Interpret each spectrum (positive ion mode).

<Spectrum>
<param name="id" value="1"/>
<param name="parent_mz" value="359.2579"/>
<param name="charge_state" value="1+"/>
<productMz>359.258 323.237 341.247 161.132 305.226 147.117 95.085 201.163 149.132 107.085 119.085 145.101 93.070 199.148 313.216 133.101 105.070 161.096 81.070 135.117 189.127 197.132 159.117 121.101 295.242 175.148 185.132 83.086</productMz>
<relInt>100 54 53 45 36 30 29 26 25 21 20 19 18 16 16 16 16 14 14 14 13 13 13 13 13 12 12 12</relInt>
<label>"precursor" "C23H31O+ loss of 2 H2O" "C23H33O2+ loss of H2O" "C12H17+" "C23H29+ loss of 3 H2O" "C11H15+" "C7H11+" "C15H21+" "C11H17+" "C8H11+" "C9H11+" "C11H13+" "C7H9+" "C15H19+" "" "" "C8H9+" "" "C6H9+" "C10H15+" "" "" "C12H15+" "" "C22H31+ loss of CH2O2 + H2O" "C13H19+" "C14H17+" "C6H11+"</label>
</Spectrum>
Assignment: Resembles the [M+H-H2O]+ spectrum of Deoxycholic acid (CC(CCC(=O)O)C1CCC2C3CCC4CC(O)CCC4(C)C3CC(O)C12C, m/z 375.2894); the precursor differs by -CH4. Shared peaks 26, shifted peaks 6. Ion formula C23H35O3+. The link is tentative. Observed at 218 s.

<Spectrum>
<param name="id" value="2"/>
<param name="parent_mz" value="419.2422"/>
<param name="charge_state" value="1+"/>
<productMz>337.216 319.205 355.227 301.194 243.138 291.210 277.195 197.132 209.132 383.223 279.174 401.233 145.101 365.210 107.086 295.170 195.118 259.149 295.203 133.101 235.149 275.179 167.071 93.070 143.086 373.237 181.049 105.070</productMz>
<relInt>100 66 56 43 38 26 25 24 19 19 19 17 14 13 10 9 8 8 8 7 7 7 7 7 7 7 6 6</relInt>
<label>"C23H29O2+ loss of CH6O4" "C23H27O+" "C23H31O3+ loss of CH2O2 + H2O" "C23H25+" "C16H19O2+" "C22H27+" "C21H25+" "C15H17+" "C16H17+" "C24H31O4+ loss of 2 H2O" "" "" "C11H13+" "C24H29O3+ loss of 3 H2O" "C8H11+" "" "" "" "" "" "" "C21H23+" "C9H11O3+" "C7H9+" "C11H11+" "C23H33O4+ loss of CH2O2" "C9H9O4+" "C8H9+"</label>
</Spectrum>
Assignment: Ion formula C24H35O6+; adduct and structure open. Likely class: Steroids and steroid derivatives. Confidence 0.99. Observed at 209 s.

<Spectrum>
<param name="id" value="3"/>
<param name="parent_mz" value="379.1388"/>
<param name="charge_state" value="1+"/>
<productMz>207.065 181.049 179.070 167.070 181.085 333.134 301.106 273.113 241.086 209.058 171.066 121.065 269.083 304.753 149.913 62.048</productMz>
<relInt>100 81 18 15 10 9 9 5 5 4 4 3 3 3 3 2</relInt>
<label>"C11H11O4+" "C9H9O4+" "C10H11O3+" "C9H11O3+" "C10H13O3+" "" "C17H17O5+ loss of C2H6O3" "" "C15H13O3+" "" "" "" "" "" "" ""</label>
</Spectrum>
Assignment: Likely formula C19H22O8 ([M+H]+, ion C19H23O8+). Confidence 0.95. Observed at 180 s.
Candidates for C19H22O8 [M+H]+, with the chance of each: COc1cc(C(=O)C(CO)c2cc(OC)c(O)c(OC)c2)cc(OC)c1O (0.19); COc1cc(C(=O)C(CO)Oc2c(OC)cccc2OC)cc(OC)c1O (0.07); none of these (0.74)

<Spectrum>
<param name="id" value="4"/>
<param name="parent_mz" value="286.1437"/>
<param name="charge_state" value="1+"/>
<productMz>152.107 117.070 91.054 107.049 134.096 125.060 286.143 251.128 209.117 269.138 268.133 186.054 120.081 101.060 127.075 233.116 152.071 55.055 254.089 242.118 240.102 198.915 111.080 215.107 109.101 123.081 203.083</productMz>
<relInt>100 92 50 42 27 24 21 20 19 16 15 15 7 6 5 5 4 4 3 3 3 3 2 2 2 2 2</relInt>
<label>"C9H14NO+" "C9H9+" "C7H7+" "C7H7O+" "C9H12N+" "C7H9O2+" "precursor" "" "C12H17O3+ loss of C5H3N" "" "C17H18NO2+ loss of H2O" "C11H8NO2+" "C8H10N+" "C5H9O2+" "C7H11O2+" "C14H17O3+ loss of C3H3N" "C8H10NO2+" "" "" "" "" "" "" "" "" "" ""</label>
</Spectrum>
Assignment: Likely formula C17H19NO3 ([M+H]+, ion C17H20NO3+). Likely class: Benzene and substituted derivatives. Confidence 0.94. Observed at 201 s.
Candidates for C17H19NO3 [M+H]+, with the chance of each: O=C(Cc1ccc(O)cc1)NC(CO)Cc1ccccc1 (0.09); O=C(Cc1cccc(O)c1)NC(CO)Cc1ccccc1 (0.06); none of these (0.85)

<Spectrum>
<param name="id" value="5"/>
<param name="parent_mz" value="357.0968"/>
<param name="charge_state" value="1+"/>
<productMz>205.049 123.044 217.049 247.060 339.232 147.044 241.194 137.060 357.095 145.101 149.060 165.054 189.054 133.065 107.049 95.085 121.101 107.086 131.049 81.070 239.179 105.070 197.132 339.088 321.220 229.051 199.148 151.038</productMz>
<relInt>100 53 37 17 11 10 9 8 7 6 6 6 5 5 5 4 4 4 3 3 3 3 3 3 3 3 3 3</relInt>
<label>"C11H9O4+" "C7H7O2+" "C12H9O4+" "C13H11O5+" "" "C9H7O2+" "" "C8H9O2+" "precursor" "C11H13+" "C9H9O2+" "C9H9O3+" "C11H9O3+" "C9H9O+" "C7H7O+" "" "" "" "" "" "" "" "" "" "" "" "" ""</label>
</Spectrum>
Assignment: Likely formula C19H16O7 ([M+H]+, ion C19H17O7+). Likely class: Flavonoids. Confidence 0.95. Observed at 204 s.

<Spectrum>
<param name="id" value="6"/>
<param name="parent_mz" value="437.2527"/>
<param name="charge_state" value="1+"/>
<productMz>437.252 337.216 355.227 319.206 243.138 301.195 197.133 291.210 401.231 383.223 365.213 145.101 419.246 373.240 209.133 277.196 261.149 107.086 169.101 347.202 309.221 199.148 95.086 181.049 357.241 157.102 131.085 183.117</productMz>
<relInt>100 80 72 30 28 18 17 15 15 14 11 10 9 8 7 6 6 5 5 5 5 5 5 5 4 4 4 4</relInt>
<label>"precursor" "C23H29O2+" "C23H31O3+ loss of CH6O4" "C23H27O+" "C16H19O2+" "C23H25+" "C15H17+" "" "" "" "" "C11H13+" "" "" "C16H17+" "C21H25+" "C16H21O3+" "C8H11+" "C13H13+" "" "C22H29O+" "C15H19+" "C7H11+" "C9H9O4+" "" "C12H13+" "C10H11+" "C14H15+"</label>
</Spectrum>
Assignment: Likely formula C24H36O7 ([M+H]+, ion C24H37O7+). Likely class: Steroids and steroid derivatives. Confidence 0.94. Observed at 209 s.

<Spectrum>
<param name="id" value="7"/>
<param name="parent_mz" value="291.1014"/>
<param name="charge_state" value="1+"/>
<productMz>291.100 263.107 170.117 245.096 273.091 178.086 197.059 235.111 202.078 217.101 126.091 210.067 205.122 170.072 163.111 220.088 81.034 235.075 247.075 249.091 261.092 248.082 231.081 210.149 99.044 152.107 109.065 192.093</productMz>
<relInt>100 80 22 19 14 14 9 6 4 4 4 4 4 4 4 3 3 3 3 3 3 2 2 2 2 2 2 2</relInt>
<label>"precursor" "C18H15O2+ loss of CO" "" "C18H13O+ loss of CH2O2" "C19H13O2+ loss of H2O" "" "C13H9O2+ loss of C6H6O" "C17H15O+ loss of C2O2" "" "C17H13+ loss of C2H2O3" "" "" "" "" "" "" "" "" "" "" "" "" "" "" "" "" "" ""</label>
</Spectrum>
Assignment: Ion formula C19H15O3+; adduct and structure open. Confidence 1.00. Observed at 196 s.

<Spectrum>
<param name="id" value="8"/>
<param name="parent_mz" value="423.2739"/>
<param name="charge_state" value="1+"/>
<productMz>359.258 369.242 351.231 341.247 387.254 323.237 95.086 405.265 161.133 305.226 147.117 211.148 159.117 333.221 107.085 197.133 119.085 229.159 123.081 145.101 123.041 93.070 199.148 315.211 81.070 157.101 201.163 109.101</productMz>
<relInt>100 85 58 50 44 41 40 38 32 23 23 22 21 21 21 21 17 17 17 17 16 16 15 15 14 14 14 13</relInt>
<label>"C23H35O3+ loss of CH2O2 + H2O" "C24H33O3+ loss of 3 H2O" "C24H31O2+ loss of H8O4" "C23H33O2+ loss of CH6O4" "C24H35O4+ loss of 2 H2O" "C23H31O+" "C7H11+" "" "C12H17+" "C23H29+" "C11H15+" "C16H19+" "C12H15+" "C24H29O+ loss of H10O5" "C8H11+" "C15H17+" "C9H11+" "C16H21O+" "C8H11O+" "C11H13+" "" "C7H9+" "C15H19+" "" "" "C12H13+" "" "C8H13+"</label>
</Spectrum>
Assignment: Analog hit: 3a-7,12-diketo-cholanic-acid | CC(CCC(=O)O)C1CCC2C3C(=O)CC4CC(O)CCC4(C)C3CC(=O)C12C | [M+H]+ | delta +18.0106 | +H2O. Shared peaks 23, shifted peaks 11. That gives C24H39O6+. The formula is firmer than the structure. Observed at 218 s.

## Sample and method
Source given for the study: environmental samples
MS platform: Q Exactive
Method: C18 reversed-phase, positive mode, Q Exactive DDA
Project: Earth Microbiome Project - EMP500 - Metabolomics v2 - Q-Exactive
